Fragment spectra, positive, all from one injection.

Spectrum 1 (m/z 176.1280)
55.055 14 C4H7+ (C4H11NO3 lost)
56.965 6
58.066 12 C3H8N+ (C5H10O3 lost)
59.050 3 C3H7O+ (C5H11NO2 lost)
60.056 4
70.065 10 C4H8N+ (C4H10O3 lost)
72.081 3 C4H10N+ (C4H8O3 lost)
76.076 18 C3H10NO+ (C5H8O2 lost)
82.065 3 C5H8N+ (C3H10O3 lost)
83.049 7 C5H7O+ (C3H11NO2 lost)
84.081 6 C5H10N+ (C3H8O3 lost)
87.044 7 C4H7O2+ (C4H11NO lost)
98.060 7 C5H8NO+ (C3H10O2 lost)
100.991 2
101.060 39 C5H9O2+ (C3H9NO lost)
112.076 10 C6H10NO+ (C2H8O2 lost)
112.112 15 C7H14N+ (CH2O2 + H2O lost)
116.071 9 C5H10NO2+ (C3H8O lost)
130.086 3 C6H12NO2+ (C2H6O lost)
130.097 2
131.001 9
140.071 2
140.107 47 C8H14NO+ (2 H2O lost)
141.111 2
149.012 30
158.118 13 C8H16NO2+ (H2O lost)
167.023 7
176.128 100 C8H18NO3+ (precursor)
-> Likely formula C8H17NO3 ([M+H]+, ion C8H18NO3+). Estimated probability 0.94. It comes off at 0.3 min.
Possible structures for C8H17NO3 [M+H]+ (probability): 0.28 5-(2-hydroxypropylamino)pentanoic acid, CC(O)CNCCCCC(=O)O; 0.09 5-(1-hydroxypropan-2-ylamino)pentanoic acid, CC(CO)NCCCCC(=O)O; 0.63 none of these

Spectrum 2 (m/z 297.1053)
70.065 5 C4H8N+
84.081 11 C5H10N+
101.060 3
110.071 3
122.071 7
123.079 5
130.086 3
136.062 3
151.084 54 C6H12N2NaO+ (C5H6O5 lost)
152.068 47 C6H11NNaO2+ (C5H7NO4 lost)
180.064 5 C7H11NNaO3+ (C4H7NO3 lost)
197.090 100 C7H14N2NaO3+ (C4H4O3 lost)
238.101 3
297.106 80 C11H18N2NaO6+ (precursor)
-> Likely formula C11H18N2O6 ([M+Na]+, ion C11H18N2NaO6+). Estimated probability 0.94. It comes off at 0.4 min.

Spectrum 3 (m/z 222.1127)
55.055 7 C4H7+ (C8H9NO3 lost)
58.066 7 C3H8N+ (C9H8O3 lost)
61.011 6
70.065 15 C4H8N+ (C8H8O3 lost)
72.081 8 C4H10N+ (C8H6O3 lost)
84.081 9 C5H10N+ (C7H6O3 lost)
87.044 3
101.060 19 C5H9O2+ (C7H7NO lost)
107.049 100 C7H7O+ (C5H9NO2 lost)
116.071 86 C5H10NO2+ (C7H6O lost)
119.049 4
123.055 9
123.092 9
126.055 3
128.071 15 C6H10NO2+ (C6H6O lost)
133.032 11
138.055 7 C7H8NO2+ (C5H8O lost)
138.091 4
156.102 3
175.087 8
176.070 22 C10H10NO2+ (C2H6O lost)
176.110 6
194.081 6 C10H12NO3+ (C2H4 lost)
204.087 3
204.105 3
205.097 7
222.114 45 C12H16NO3+ (precursor)
-> Likely formula C12H15NO3 ([M+H]+, ion C12H16NO3+). Estimated probability 0.93. It comes off at 0.4 min.

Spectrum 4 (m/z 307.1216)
70.065 5 C4H8N+
72.081 5 C4H10N+
84.081 13 C5H10N+
110.071 5 C5H8N3+ (C9H11NO2S lost)
122.071 43 C6H8N3+ (C8H11NO2S lost)
130.086 5 C6H12NO2+ (C8H7N3S lost)
132.084 6 C6H14NS+ (C8H5N3O2 lost)
144.048 35 C6H10NOS+ (C8H9N3O lost)
164.082 100 C8H10N3O+ (C6H9NOS lost)
-> Likely formula C14H19N4O2S ([M]+, ion C14H19N4O2S+). Estimated probability 0.97. It comes off at 0.4 min.
Possible structures for C14H19N4O2S [M]+ (probability): 0.23 CC(=O)OCCc1sc[n+](Cc2cnc(C)nc2N)c1C; 0.13 CC(=O)Nc1nc(C)ncc1C[n+]1csc(CCO)c1C (in silico); 0.04 CC(=O)Nc1ccc(C[n+]2csc(CCO)c2C)c(N)n1; 0.60 none of these

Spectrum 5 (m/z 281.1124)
55.055 8 C4H7+
70.065 9 C4H8N+
72.081 3
84.081 100 C5H10N+ (C8H7NO5 lost)
85.084 7
100.076 3
101.060 12 C5H9O2+ (C8H8N2O3 lost)
120.081 9 C8H10N+ (C5H7NO5 lost)
132.081 7 C9H10N+ (C4H7NO5 lost)
138.091 3
143.118 8
146.060 8 C9H8NO+ (C4H9NO4 lost)
176.070 26 C10H10NO2+ (C3H7NO3 lost)
181.098 9 C9H13N2O2+ (C4H4O3 lost)
192.065 3
235.108 12 C12H15N2O3+ (CH2O2 lost)
281.112 24 C13H17N2O5+ (precursor)
-> Best ion formula, uncertain: C13H17N2O5+. Another ion of the same compound would help confirm this. Estimated probability 0.81. It comes off at 0.5 min.

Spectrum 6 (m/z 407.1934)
66.056 1
70.066 2 C4H8N+
84.081 3 C5H10N+
169.134 3 C9H17N2O+
170.138 1
204.912 2
213.159 12 C11H21N2O2+ (C11H7NaO2 lost)
214.162 2
291.272 2
328.055 2
329.672 2
407.195 100 C22H28N2NaO4+ (precursor)
-> Likely formula C22H28N2O4 ([M+Na]+, ion C22H28N2NaO4+). Another ion of the same compound would help confirm this. Estimated probability 0.91. It comes off at 3.5 min.

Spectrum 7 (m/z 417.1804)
107.049 100 C7H7O+
130.065 53 C9H8N+
146.059 6 C9H8NO+
188.070 72 C11H10NO2+
228.288 6
234.093 6
256.100 5
294.112 77 C18H16NO3+ (C7H9NO lost)
295.114 7
311.135 6
335.214 5
382.733 6
400.152 11
405.957 6
-> Likely formula C25H24N2O4 ([M+H]+, ion C25H25N2O4+). Estimated probability 0.97. It comes off at 3.6 min.

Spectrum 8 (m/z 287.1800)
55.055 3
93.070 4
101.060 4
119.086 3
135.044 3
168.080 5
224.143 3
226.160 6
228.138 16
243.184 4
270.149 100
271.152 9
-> No annotation. It comes off at 3.9 min.

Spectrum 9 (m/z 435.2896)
81.070 54 C6H9+
93.070 39 C7H9+
95.086 67 C7H11+
105.070 48 C8H9+
107.086 63 C8H11+
109.101 39 C8H13+
119.086 59 C9H11+
121.101 23 C9H13+
131.086 56 C10H11+
133.101 52 C10H13+
145.101 67 C11H13+
147.117 59 C11H15+
157.102 59 C12H13+
159.117 100 C12H15+
161.096 39 C11H13O+
161.133 50 C12H17+
171.118 56
173.133 76 C13H17+
183.117 35 C14H15+
185.133 84 C14H17+
187.113 43
187.149 41 C14H19+
197.133 67 C15H17+
199.149 43
201.129 38
211.149 24 C16H19+
215.145 41
417.281 50
-> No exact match. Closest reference: FA 20:5 ethyl ester ([M+H]+ 331.2632), shifted by +104.0262 (+C7H4O). Likely C29H38O3, observed as [M+H]+. The scaffold is a hypothesis. It comes off at 4.2 min.

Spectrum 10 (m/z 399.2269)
67.055 3
81.070 4
93.070 5 C7H9+
95.086 10 C7H11+
97.101 10 C7H13+
107.049 30 C7H7O+
107.086 5 C8H11+
108.081 17 C7H10N+
109.101 5 C8H13+
121.101 4 C9H13+
125.097 11 C8H13O+
133.102 3
147.117 5 C11H15+
150.092 11 C9H12NO+
159.118 4
168.102 100 C9H14NO2+
171.117 4
189.112 5 C9H17O4+
274.144 12 C16H20NO3+ (C7H11NO lost)
275.176 15 C16H23N2O2+ (C7H8O2 lost)
293.187 28 C16H25N2O3+ (C7H6O lost)
317.211 4
345.207 5 C21H29O4+ (C2H2N2 lost)
346.183 4
381.316 4
382.202 12 C23H28NO4+ (NH3 lost)
-> Likely formula C23H30N2O4 ([M+H]+, ion C23H31N2O4+). Estimated probability 0.81. It comes off at 4.3 min.

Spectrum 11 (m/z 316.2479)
57.070 6 C4H9+
60.045 7 C2H6NO+
60.081 8 C3H10N+
69.070 10 C5H9+
81.070 12 C6H9+
83.086 20 C6H11+
85.028 100 C4H5O2+
93.070 6 C7H9+
95.085 20 C7H11+
97.101 7 C7H13+
98.975 5
107.086 5 C8H11+
109.101 6 C8H13+
145.101 6 C11H13+ (C6H21NO4 lost)
147.116 6 C11H15+ (C6H19NO4 lost)
187.111 6
251.094 6
253.110 7
268.262 8
280.264 32
298.273 41
316.246 27 C17H34NO4+ (precursor)
-> The ion is C17H34NO4+. Estimated probability 1.00. It comes off at 4.7 min.

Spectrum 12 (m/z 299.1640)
72.938 2
81.070 4 C6H9+
121.101 3 C9H13+ (C10H10O3 lost)
133.101 3 C10H13+ (C9H10O3 lost)
145.101 4 C11H13+ (C8H10O3 lost)
155.086 3 C12H11+ (C7H12O3 lost)
159.116 4 C12H15+ (C7H8O3 lost)
171.117 3 C13H15+ (C6H8O3 lost)
235.168 3
253.193 3
258.934 2
272.977 2
278.996 2
281.227 3
299.165 100 C19H23O3+ (precursor)
-> The ion is C19H23O3+. Estimated probability 0.92. It comes off at 4.7 min.

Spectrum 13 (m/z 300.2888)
55.055 3
56.050 9 C3H6N+
57.070 11 C4H9+
67.054 4
69.070 10 C5H9+
71.086 12 C5H11+
81.070 5 C6H9+
83.086 5 C6H11+
85.101 4
93.070 6 C7H9+
95.085 19 C7H11+
100.075 3
109.101 5 C8H13+ (C10H25NO2 lost)
133.101 5 C10H13+ (C8H25NO2 lost)
155.085 17
156.089 9
159.116 10
160.121 5
171.117 4
173.132 6
211.149 19
212.151 14
252.268 16 C17H34N+ (CH4O2 lost)
253.194 26
254.198 45
264.268 12 C18H34N+ (2 H2O lost)
282.278 100 C18H36NO+ (H2O lost)
283.283 11
-> The ion is C18H38NO2+. Estimated probability 1.00. It comes off at 5.9 min.

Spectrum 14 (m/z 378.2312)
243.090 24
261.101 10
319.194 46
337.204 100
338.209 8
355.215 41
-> Not annotated. It comes off at 6.6 min.

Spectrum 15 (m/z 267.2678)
51.906 5
55.055 5 C4H7+
57.070 95 C4H9+
58.910 4
67.055 32 C5H7+
69.070 32 C5H9+ (C13H26O lost)
71.086 100 C5H11+ (C13H24O lost)
81.070 75 C6H9+ (C12H26O lost)
83.086 23 C6H11+ (C12H24O lost)
85.065 5 C5H9O+ (C13H26 lost)
95.085 40 C7H11+ (C11H24O lost)
97.101 21 C7H13+ (C11H22O lost)
109.101 26 C8H13+ (C10H22O lost)
123.116 36 C9H15+ (C9H20O lost)
141.127 43 C9H17O+ (C9H18 lost)
142.131 5
197.941 6
234.883 6
249.257 9 C18H33+ (H2O lost)
267.267 12 C18H35O+ (precursor)
-> The ion is C18H35O+. Estimated probability 1.00. It comes off at 7.5 min.

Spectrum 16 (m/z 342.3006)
53.961 4
72.081 8 C4H10N+
76.943 5
86.097 20 C5H12N+
95.086 10 C7H11+
96.091 5
121.101 5 C9H13+
132.102 10 C6H14NO2+
282.279 100 C18H36NO+ (C2H4O2 lost)
283.284 8
-> Likely formula C20H39NO3 ([M+H]+, ion C20H40NO3+). Estimated probability 0.93. It comes off at 7.5 min.

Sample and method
Organism or sample type: Mus musculus
MS platform: Q Exactive
Extract: methanol-water (1:1)
Treatment: MV
Time: surgery
Method: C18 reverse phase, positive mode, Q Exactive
Material: stool
Sleep: sleep deprivation
Latitude and longitude as deposited: 42.06 N, 87.67 W
Strain: C57BL/6N
Title: ONR Primary - Stool
MassIVE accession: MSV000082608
